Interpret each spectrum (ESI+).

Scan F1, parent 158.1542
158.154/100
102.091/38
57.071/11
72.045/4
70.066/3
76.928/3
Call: C9H20NO+; most likely C9H19NO as [M+H]+. No structure assigned. Retention time: 498 s.
Chance of each structure for C9H19NO [M+H]+: N,N-dibutylformamide, CCCCN(C=O)CCCC 0.42; something else 0.58
Peaks: 57.071: C4H9+; 70.066: C4H8N+ (C5H12O lost); 72.045: C3H6NO+ (C6H14 lost); 102.091: C5H12NO+ (C4H8 lost); 158.154: C9H20NO+ (precursor)

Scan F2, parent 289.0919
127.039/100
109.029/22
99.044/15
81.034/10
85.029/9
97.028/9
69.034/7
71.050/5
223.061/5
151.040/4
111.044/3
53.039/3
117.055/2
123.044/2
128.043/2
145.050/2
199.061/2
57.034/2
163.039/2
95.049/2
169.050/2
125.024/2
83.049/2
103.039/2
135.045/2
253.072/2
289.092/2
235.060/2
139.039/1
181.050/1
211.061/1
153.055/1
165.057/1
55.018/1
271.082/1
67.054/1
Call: Ion formula C12H17O8+; adduct and structure open. Retention time: 498 s.
Peaks: 69.034: C4H5O+; 71.050: C4H7O+; 81.034: C5H5O+; 85.029: C4H5O2+; 97.028: C5H5O2+; 99.044: C5H7O2+; 109.029: C6H5O2+; 127.039: C6H7O3+; 223.061: C11H11O5+ (CH6O3 lost); 289.092: C12H17O8+ (precursor)

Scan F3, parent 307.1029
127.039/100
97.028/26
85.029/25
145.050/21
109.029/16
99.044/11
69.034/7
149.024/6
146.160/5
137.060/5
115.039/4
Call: Ion formula C12H19O9+; adduct and structure open. Retention time: 502 s.
Peaks: 69.034: C4H5O+; 85.029: C4H5O2+; 97.028: C5H5O2+; 99.044: C5H7O2+; 109.029: C6H5O2+; 115.039: C5H7O3+; 127.039: C6H7O3+; 137.060: C8H9O2+; 145.050: C6H9O4+; 149.024: C8H5O3+

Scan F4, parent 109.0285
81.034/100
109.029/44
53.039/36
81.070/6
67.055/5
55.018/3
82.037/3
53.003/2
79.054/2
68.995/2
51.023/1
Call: Ion formula C6H5O2+; adduct and structure open. Retention time: 509 s.
Peaks: 53.039: C4H5+ (C2O2 lost); 81.034: C5H5O+ (CO lost); 109.029: C6H5O2+ (precursor)

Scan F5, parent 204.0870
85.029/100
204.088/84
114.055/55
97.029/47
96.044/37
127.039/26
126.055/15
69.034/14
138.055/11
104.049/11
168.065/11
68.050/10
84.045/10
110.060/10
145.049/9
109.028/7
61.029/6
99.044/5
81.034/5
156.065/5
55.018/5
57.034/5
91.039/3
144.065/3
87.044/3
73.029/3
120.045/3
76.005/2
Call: Ion formula C8H14NO5+; adduct and structure open. Retention time: 522 s.
Peaks: 55.018: C3H3O+; 57.034: C3H5O+; 61.029: C2H5O2+; 68.050: C4H6N+; 69.034: C4H5O+; 81.034: C5H5O+; 84.045: C4H6NO+; 85.029: C4H5O2+; 96.044: C5H6NO+; 97.029: C5H5O2+; 99.044: C5H7O2+; 104.049: C7H6N+; 109.028: C6H5O2+ (C2H9NO3 lost); 110.060: C6H8NO+ (C2H6O4 lost); 114.055: C5H8NO2+ (C3H6O3 lost); 126.055: C6H8NO2+ (C2H6O3 lost); 127.039: C6H7O3+ (C2H7NO2 lost); 138.055: C7H8NO2+ (CH6O3 lost); 145.049: C6H9O4+ (C2H5NO lost); 156.065: C7H10NO3+ (CH4O2 lost); 168.065: C8H10NO3+ (2 H2O lost); 204.088: C8H14NO5+ (precursor)

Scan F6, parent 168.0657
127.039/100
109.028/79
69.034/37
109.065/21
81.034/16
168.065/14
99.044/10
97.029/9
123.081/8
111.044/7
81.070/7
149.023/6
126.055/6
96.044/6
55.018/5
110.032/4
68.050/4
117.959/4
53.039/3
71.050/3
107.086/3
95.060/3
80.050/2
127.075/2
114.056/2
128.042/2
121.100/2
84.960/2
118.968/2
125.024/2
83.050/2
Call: Ion formula C8H10NO3+; adduct and structure open. Retention time: 528 s.
Peaks: 55.018: C3H3O+; 69.034: C4H5O+ (C4H5NO2 lost); 81.034: C5H5O+ (C3H5NO2 lost); 81.070: C6H9+ (C2HNO3 lost); 96.044: C5H6NO+ (C3H4O2 lost); 97.029: C5H5O2+ (C3H5NO lost); 99.044: C5H7O2+ (C3H3NO lost); 109.028: C6H5O2+ (C2H5NO lost); 109.065: C7H9O+ (CHNO2 lost); 111.044: C6H7O2+ (C2H3NO lost); 126.055: C6H8NO2+ (C2H2O lost); 127.039: C6H7O3+ (C2H3N lost); 168.065: C8H10NO3+ (precursor)

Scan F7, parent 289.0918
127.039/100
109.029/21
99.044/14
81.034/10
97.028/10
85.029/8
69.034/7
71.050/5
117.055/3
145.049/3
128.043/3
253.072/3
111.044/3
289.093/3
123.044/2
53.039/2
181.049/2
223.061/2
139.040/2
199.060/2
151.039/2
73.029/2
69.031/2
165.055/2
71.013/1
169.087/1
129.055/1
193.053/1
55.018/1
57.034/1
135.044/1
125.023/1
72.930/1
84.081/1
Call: Ion formula C12H17O8+; adduct and structure open. Retention time: 529 s.
Peaks: 69.034: C4H5O+; 71.050: C4H7O+; 81.034: C5H5O+; 85.029: C4H5O2+; 97.028: C5H5O2+; 99.044: C5H7O2+; 109.029: C6H5O2+; 127.039: C6H7O3+; 289.093: C12H17O8+ (precursor)

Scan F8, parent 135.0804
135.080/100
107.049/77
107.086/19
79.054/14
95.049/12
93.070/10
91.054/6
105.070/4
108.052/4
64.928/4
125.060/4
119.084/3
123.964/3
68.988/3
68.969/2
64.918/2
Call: Ion formula C9H11O+; adduct and structure open. Retention time: 529 s.
Peaks: 79.054: C6H7+ (C3H4O lost); 91.054: C7H7+ (C2H4O lost); 93.070: C7H9+ (C2H2O lost); 95.049: C6H7O+ (C3H4 lost); 105.070: C8H9+ (CH2O lost); 107.049: C7H7O+ (C2H4 lost); 107.086: C8H11+ (CO lost); 135.080: C9H11O+ (precursor)

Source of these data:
MS platform: Q Exactive
Preparation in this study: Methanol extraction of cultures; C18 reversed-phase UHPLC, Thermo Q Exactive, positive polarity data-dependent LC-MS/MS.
Run type: standard
Treatment: iron added
Data set: Cheese culture extracts 20190516
MassIVE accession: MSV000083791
